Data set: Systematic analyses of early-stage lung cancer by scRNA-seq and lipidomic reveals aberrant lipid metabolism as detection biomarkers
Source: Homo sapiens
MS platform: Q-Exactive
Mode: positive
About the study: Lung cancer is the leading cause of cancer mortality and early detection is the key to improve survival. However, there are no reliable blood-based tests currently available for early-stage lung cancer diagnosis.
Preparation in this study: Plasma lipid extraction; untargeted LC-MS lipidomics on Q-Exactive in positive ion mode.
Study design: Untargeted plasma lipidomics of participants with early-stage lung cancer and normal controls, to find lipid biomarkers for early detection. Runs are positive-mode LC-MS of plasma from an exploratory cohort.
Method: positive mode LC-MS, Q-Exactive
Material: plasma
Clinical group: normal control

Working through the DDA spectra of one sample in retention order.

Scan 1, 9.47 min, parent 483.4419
Major (above 50% of base peak): 85.1021 [C6H13+], 71.0864 [C5H11+], 57.0709 [C4H9+]
Moderate (10-50%): 297.2441 [C18H33O3+], 147.0656 [C6H11O4+], 129.0552 [C6H9O3+], 111.0446 [C6H7O2+], 101.0603 [C5H9O2+], 59.0613
Minor (below 10%): 256.2645, 255.2317 [C16H31O2+], 203.9511, 102.0916, 99.1171 [C7H15+], 89.0604, 84.9619, 83.0496 [C5H7O+], 73.9813, 55.0551 [C4H7+]
Result: Ion C30H59O4+, likely [M+H]+ of C30H58O4; structure open. Class: Fatty Acyls. (p = 0.98).
Chance of each structure for C30H58O4 [M+H]+: bis(10-methylundecyl) hexanedioate, CC(C)CCCCCCCCCOC(=O)CCCCC(=O)OCCCCCCCCCC(C)C 24% | didodecyl hexanedioate, CCCCCCCCCCCCOC(=O)CCCCC(=O)OCCCCCCCCCCCC 9% | bis(2-ethyldecyl) hexanedioate, CCCCCCCCC(CC)COC(=O)CCCCC(=O)OCC(CC)CCCCCCCC 5% | bis(2-butyloctyl) hexanedioate, CCCCCCC(CCCC)COC(=O)CCCCC(=O)OCC(CCCC)CCCCCC 4% | not listed 58%

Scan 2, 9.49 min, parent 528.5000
Major (above 50% of base peak): 528.5009 [precursor], 311.2946 [C20H39O2+], 244.2278 [C14H30NO2+]
Moderate (10-50%): 311.2592, 129.0551 [C6H9O3+], 85.1021 [C6H13+], 71.0865 [C5H11+], 57.0709 [C4H9+]
Minor (below 10%): 511.4743 [C32H63O4+ loss of NH3], 469.3284, 329.2698 [C19H37O4+], 312.2972, 262.2386, 245.2298, 200.2018 [C12H26NO+], 147.0659 [C6H11O4+], 146.1179, 132.1026, 111.0448 [C6H7O2+], 101.0605 [C5H9O2+], 99.1174 [C7H15+], 91.9289, 88.1128, 86.0972, 81.0707 [C6H9+], 70.0661, 69.0708 [C5H9+], 59.0614
Result: Composition C32H66NO4+; not identified further. Class: Fatty Acyls. (p = 0.99)

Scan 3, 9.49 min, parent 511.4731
Major (above 50% of base peak): 470.3344, 469.3298, 85.1020 [C6H13+], 71.0865 [C5H11+], 57.0709 [C4H9+]
Moderate (10-50%): 311.2596 [C19H35O3+], 147.0658 [C6H11O4+], 129.0551 [C6H9O3+], 111.0447 [C6H7O2+], 101.0605 [C5H9O2+], 91.9323
Minor (below 10%): 508.7962, 471.3364, 329.2694 [C19H37O4+], 192.8770, 171.0060, 127.1486, 113.1328 [C8H17+], 99.1175 [C7H15+], 97.1021, 89.0603, 88.1131, 83.0498, 73.0294, 69.0707, 59.0613, 58.0742, 55.0551
Result: Composition C32H63O4+; not identified further. Class: Fatty Acyls. (p = 0.99)
